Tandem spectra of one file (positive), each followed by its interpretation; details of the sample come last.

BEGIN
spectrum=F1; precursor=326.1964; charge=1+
326.198:47 (C17H28NO5+ (precursor))
306.009:3
267.122:68 (C14H19O5+ loss of C3H9N)
255.076:3
230.235:3
227.081:3
183.101:100 (C10H15O3+ loss of C7H13NO2)
165.090:9 (C10H13O2+ loss of C7H15NO3)
144.101:5 (C7H14NO2+ loss of C10H14O3)
85.028:52 (C4H5O2+)
END
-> acylcarnitine; CAR 10:3;O; C17H27NO5; [M+H]+. Eluted at 7.2 min.

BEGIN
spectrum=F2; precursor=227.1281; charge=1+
207.066:6
206.059:4
195.101:33 (C11H15O3+ loss of CH4O)
167.106:12 (C10H15O2+ loss of C2H4O2)
163.075:100 (C10H11O2+ loss of C2H8O2)
153.090:5 (C9H13O2+ loss of C3H6O2)
145.064:7 (C10H9O+ loss of C2H10O3)
135.080:89 (C9H11O+ loss of C3H8O3)
129.054:7 (C6H9O3+ loss of C6H10O)
121.064:43 (C8H9O+ loss of C4H10O3)
117.069:22 (C9H9+ loss of C3H10O4)
107.049:9 (C7H7O+ loss of C5H12O3)
93.069:7 (C7H9+ loss of C5H10O4)
END
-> The ion is C12H19O4+. (p = 1.00). Eluted at 7.4 min.

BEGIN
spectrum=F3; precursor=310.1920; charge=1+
292.172:4
265.133:13 (C17H17N2O+ loss of C2H7N)
236.125:2
86.096:100 (C5H12N+ (*CCCN(C)C))
58.065:3
END
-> C19H23N3O, seen as [M+H]+; assigned to Benzydamine, CN(C)CCCOc1nn(Cc2ccccc2)c2ccccc12. Likely class: Benzopyrazoles. (p = 0.94). Eluted at 7.5 min.
Candidates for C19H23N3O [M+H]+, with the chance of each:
- Benzydamine, CN(C)CCCOc1nn(Cc2ccccc2)c2ccccc12: 0.94
- not listed: 0.06

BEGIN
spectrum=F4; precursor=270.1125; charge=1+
270.113:37 (C16H16NO3+ (precursor))
210.091:15 (C14H12NO+ loss of C2H4O2)
105.033:100 (C7H5O+ loss of C9H11NO2)
END
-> Ion C16H16NO3+, likely [M+H]+ of C16H15NO3; structure open. (p = 0.95). Eluted at 8.1 min.

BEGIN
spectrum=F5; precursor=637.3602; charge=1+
512.274:6 (C28H38N3O6+ loss of C7H11NO)
355.164:4 (C20H23N2O4+)
333.180:10 (C18H25N2O4+)
331.164:16 (C18H23N2O4+)
305.185:6 (C17H25N2O3+)
303.169:4 (C17H23N2O3+)
301.154:7 (C17H21N2O3+)
299.138:9 (C17H19N2O3+)
291.169:67 (C16H23N2O3+)
289.154:100 (C16H21N2O3+)
208.096:19 (C11H14NO3+)
192.065:4 (C10H10NO3+)
180.101:13 (C10H14NO2+)
166.086:9 (C9H12NO2+)
END
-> Ion C35H49N4O7+, likely [M+H]+ of C35H48N4O7; structure open. Likely class: Tetrapyrroles and derivatives. (p = 0.91). Eluted at 8.2 min.

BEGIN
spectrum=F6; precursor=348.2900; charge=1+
348.289:100 (C22H38NO2+ (precursor))
257.230:3
256.227:15 (C15H30NO2+ loss of C7H8)
92.057:1
91.054:8 (C7H7+)
58.065:1 (C3H8N+)
END
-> Ion C22H38NO2+, likely [M]+ of C22H38NO2; structure open. Likely class: Benzene and substituted derivatives. (p = 0.97). Eluted at 8.4 min.
Candidates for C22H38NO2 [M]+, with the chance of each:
- C[N+](C)(CCCCCCCCCCCCC(=O)O)Cc1ccccc1 (in silico): 0.16
- Benzyl-(1-methoxycarbonyl-undecyl)-dimethyl-ammonium, CCCCCCCCCCC(C(=O)OC)[N+](C)(C)Cc1ccccc1: 0.07
- not listed: 0.77

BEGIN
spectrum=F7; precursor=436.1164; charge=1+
436.116:7 (C21H23ClNO7+ (precursor))
390.073:33 (C19H17ClNO6+ loss of C2H6O)
362.078:10 (C18H17ClNO5+ loss of C3H6O2)
348.061:2
346.083:6 (C18H17ClNO4+ loss of C3H6O3)
332.067:17 (C17H15ClNO4+ loss of C4H8O3)
330.051:6 (C17H13ClNO4+ loss of C4H10O3)
318.052:38 (C16H13ClNO4+ loss of C5H10O3)
317.043:2
314.057:2
286.026:100 (C15H9ClNO3+ loss of C6H14O4)
END
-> Ion C21H23ClNO7+, likely [M+H]+ of C21H22ClNO7; structure open. Likely class: Benzene and substituted derivatives. (p = 0.98). Eluted at 8.4 min.
Candidates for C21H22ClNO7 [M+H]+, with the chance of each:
- CCOC(=O)c1c(COCC(=O)OC)nc(C)c(C(=O)OC)c1-c1ccccc1Cl (in silico): 0.19
- CCOC(=O)c1c(C)nc(COCC(=O)O)c(C(=O)OCC)c1-c1ccccc1Cl (in silico): 0.03
- not listed: 0.78

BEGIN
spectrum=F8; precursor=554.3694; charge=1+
316.173:3
315.168:6
200.237:13 (C13H30N+)
183.174:7 (C12H23O+)
158.117:100 (C8H16NO2+)
123.080:4
116.106:24 (C6H14NO+)
116.070:16 (C5H10NO2+)
113.096:3
113.059:6 (C6H9O2+)
98.096:9 (C6H12N+)
END
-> Ion C30H52NO8+, likely [M+H]+ of C30H51NO8; structure open. (p = 0.96). Eluted at 8.5 min.
Candidates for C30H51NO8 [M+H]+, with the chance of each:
- CCC1OC(=O)CC(O)C(C)C(OC2OC(C)CC(N(C)C)C2O)C(C)CC(C)C(=O)C=CC2(C)OC2C1C: 0.21
- Izenamicin B2, CCC1OC(=O)CC(O)C(C)C(OC2OC(C)CC(N(C)C)C2O)C(C)CC(C)C(=O)C=CC(C)=CC1CO: 0.18
- CCC1OC(=O)C(C)=CC(C)C(OC2OC(C)CC(N(C)C)C2O)C(C)(OC)CC(C)C(=O)C(C)=CC1(C)O: 0.12
- CCC1OC(=O)C(C)C(O)C(C)C(OC2OC(C)CC(N(C)C)C2O)C(C)(OC)CC(C)=C2OC1(C)C=C2C: 0.09
- not listed: 0.40

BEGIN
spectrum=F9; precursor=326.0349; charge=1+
324.018:2
308.258:3
308.167:3
306.010:2
294.241:3
294.148:4
294.009:9
290.014:3
284.100:2
266.013:65 (C13H10Cl2NO+ loss of C2H4O2)
252.232:7
231.044:100 (C13H10ClNO+•)
230.036:23 (C13H9ClNO+ loss of C2H5ClO2)
126.127:8
END
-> Ion C15H14Cl2NO3+, likely [M+H]+ of C15H13Cl2NO3; structure open. (p = 0.97). Eluted at 8.5 min.
Candidates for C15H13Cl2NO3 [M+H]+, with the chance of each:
- COC(=O)Cc1ccccc1Nc1c(Cl)cc(O)cc1Cl (in silico): 0.08
- methyl 2-[2-(2,6-dichloroanilino)-5-hydroxyphenyl]acetate, COC(=O)Cc1cc(O)ccc1Nc1c(Cl)cccc1Cl (in silico): 0.04
- COC(=O)Cc1ccccc1Nc1c(Cl)ccc(O)c1Cl (in silico): 0.04
- not listed: 0.84

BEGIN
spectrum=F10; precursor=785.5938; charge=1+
625.399:5
550.885:3
411.172:28
393.159:16
357.278:100 (C24H37O2+)
339.267:13 (C24H35O+)
194.117:7
189.163:3
186.917:3
180.101:5
177.127:4
161.132:5 (C12H17+)
133.085:5
89.059:5
END
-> The ion is C48H81O8+. (p = 0.99). Eluted at 8.9 min.

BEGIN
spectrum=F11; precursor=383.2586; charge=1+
383.258:100 (C25H35O3+ (precursor))
365.247:2 (C25H33O2+ loss of H2O)
351.232:5
339.232:2
333.220:3 (C24H29O+ loss of CH6O2)
325.215:3 (C22H29O2+ loss of C3H6O)
315.209:2 (C24H27+ loss of CH8O3)
307.205:2 (C22H27O+ loss of C3H8O2)
293.189:1 (C21H25O+ loss of C4H10O2)
227.144:1
209.132:2 (C16H17+ loss of C9H18O3)
183.116:2 (C14H15+)
173.096:1 (C12H13O+)
155.085:11 (C12H11+)
END
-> The ion is C25H35O3+. Likely class: Steroids and steroid derivatives. (p = 0.99). Eluted at 9.2 min.

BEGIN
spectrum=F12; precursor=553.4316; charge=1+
535.525:8
499.239:6
480.172:6
447.862:5
443.332:9
177.112:8 (C8H17O4+)
156.014:5
152.096:5
133.086:69 (C6H13O3+)
117.090:5 (C6H13O2+)
89.059:100 (C4H9O2+)
85.101:22 (C6H13+)
71.085:20 (C5H11+)
57.070:15 (C4H9+)
END
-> Ion C29H61O9+, likely [M+H]+ of C29H60O9; structure open. Likely class: Organooxygen compounds. (p = 0.96). Eluted at 10.4 min.
Candidates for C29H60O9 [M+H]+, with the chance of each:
- CCCCCCCCCCCCCOCCOCCOCCOCCOCCOCCOCCOCCO: 0.27
- CCCCCCC(C)CCCCCOCCOCCOCCOCCOCCOCCOCCOCCO (in silico): 0.03
- not listed: 0.70

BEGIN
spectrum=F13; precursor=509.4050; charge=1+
303.827:6
244.108:7
221.787:7
196.927:7
177.111:18
133.086:73
117.091:9 (C6H13O2+)
113.106:7
89.059:100
85.101:27 (C6H13+)
79.083:6
74.909:6
71.085:24 (C5H11+)
57.070:14 (C4H9+)
END
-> Ion C27H57O8+, likely [M+H]+ of C27H56O8; structure open. (p = 0.94). Eluted at 10.4 min.
Candidates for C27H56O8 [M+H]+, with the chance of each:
- CCCCCCCCCCCCCOCCOCCOCCOCCOCCOCCOCCO: 0.30
- CC(C)CCCCCCCCCCOCCOCCOCCOCCOCCOCCOCCO: 0.10
- not listed: 0.60

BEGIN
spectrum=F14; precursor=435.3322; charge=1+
435.327:42 (C23H47O7+ (precursor))
403.281:7
239.148:14 (C10H23O6+ loss of C13H24O)
196.097:7
177.112:10 (C8H17O4+)
151.096:8 (C6H15O4+)
136.075:7
133.085:82 (C6H13O3+)
117.054:15 (C5H9O3+)
107.070:8 (C4H11O3+)
89.059:100 (C4H9O2+)
85.101:40 (C6H13+)
71.085:34 (C5H11+)
57.069:16 (C4H9+)
END
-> Ion C23H47O7+, likely [M+H]+ of C23H46O7; structure open. (p = 0.95). Eluted at 10.5 min.

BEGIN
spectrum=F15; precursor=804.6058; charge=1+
744.263:4
340.147:3
177.111:21 (C8H17O4+)
141.044:4
133.085:73 (C6H13O3+)
131.070:7 (C6H11O3+)
127.134:3
117.090:13 (C6H13O2+)
107.070:5 (C4H11O3+)
97.101:6 (C7H13+)
89.059:100 (C4H9O2+)
87.044:10 (C4H7O2+)
85.100:18 (C6H13+)
83.085:6 (C6H11+)
END
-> Ion C40H86NO14+, likely [M+NH4]+ of C40H82O14; structure open. (p = 0.91). Eluted at 10.6 min.
Candidates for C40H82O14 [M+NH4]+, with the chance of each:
- CCCCCCCCCCCCCCOCCOCCOCCOCCOCCOCCOCCOCCOCCOCCOCCOCCOCCO: 0.49
- not listed: 0.51

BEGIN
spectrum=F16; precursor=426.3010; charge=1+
426.300:100 (C27H40NO3+ (precursor))
395.277:3
394.273:11 (C26H36NO2+ loss of CH4O)
385.293:5
384.289:20 (C25H38NO2+ loss of C2H2O)
353.266:3
352.263:12 (C24H34NO+ loss of C3H6O2)
328.190:5 (C20H26NO3+ loss of C7H14)
291.231:3 (C19H31O2+ loss of C8H9NO)
244.169:3 (C16H22NO+ loss of C11H18O2)
242.154:2 (C16H20NO+ loss of C11H20O2)
202.159:2 (C14H20N+)
200.143:2 (C14H18N+)
148.075:2 (C9H10NO+)
END
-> Ion C27H40NO3+, likely [M+H]+ of C27H39NO3; structure open. (p = 0.80). Eluted at 11.2 min.

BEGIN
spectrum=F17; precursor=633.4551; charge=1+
633.453:100 (C32H66NaO10+ (precursor))
309.279:1
283.262:1 (C18H35O2+)
END
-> Ion C32H66NaO10+, likely [M+Na]+ of C32H66O10; structure open. Likely class: Organooxygen compounds. Another ion of the same compound would help confirm this. (p = 0.90). Eluted at 11.9 min.

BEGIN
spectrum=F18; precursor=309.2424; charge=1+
309.247:23
277.216:100 (C18H29O2+ loss of CH4O)
259.204:16 (C18H27O+ loss of CH6O2)
249.220:13 (C17H29O+ loss of C2H4O2)
165.127:14 (C11H17O+ loss of C8H16O2)
151.111:14 (C10H15O+ loss of C9H18O2)
149.132:9 (C11H17+ loss of C8H16O3)
147.116:11 (C11H15+ loss of C8H18O3)
145.101:10 (C11H13+ loss of C8H20O3)
135.116:10 (C10H15+ loss of C9H18O3)
133.101:10 (C10H13+ loss of C9H20O3)
125.096:9 (C8H13O+ loss of C11H20O2)
121.101:15 (C9H13+ loss of C10H20O3)
109.101:9 (C8H13+)
END
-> The ion is C19H33O3+. (p = 0.99). Eluted at 15.1 min.

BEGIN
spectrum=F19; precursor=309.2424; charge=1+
291.195:11
277.215:100 (C18H29O2+ loss of CH4O)
259.205:18 (C18H27O+ loss of CH6O2)
249.220:10 (C17H29O+ loss of C2H4O2)
165.127:12 (C11H17O+ loss of C8H16O2)
151.111:15 (C10H15O+ loss of C9H18O2)
149.132:12 (C11H17+ loss of C8H16O3)
147.116:10 (C11H15+ loss of C8H18O3)
145.100:12 (C11H13+ loss of C8H20O3)
135.116:14 (C10H15+ loss of C9H18O3)
133.101:11 (C10H13+ loss of C9H20O3)
121.101:12 (C9H13+ loss of C10H20O3)
109.101:11 (C8H13+)
95.085:14 (C7H11+)
END
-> The ion is C19H33O3+. (p = 0.99). Eluted at 16.0 min.

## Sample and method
Source given for the study: environmental samples
MS platform: LTQ Orbitrap Elite
Sample metadata: extract: PPL solid-phase extraction; method: LC-MS/MS positive mode, LTQ Orbitrap Elite; latitude and longitude as deposited: 32.55 N, 117.08 W; setting: river water (Tijuana River); site: Tijuana River; material: seawater or river water
Project: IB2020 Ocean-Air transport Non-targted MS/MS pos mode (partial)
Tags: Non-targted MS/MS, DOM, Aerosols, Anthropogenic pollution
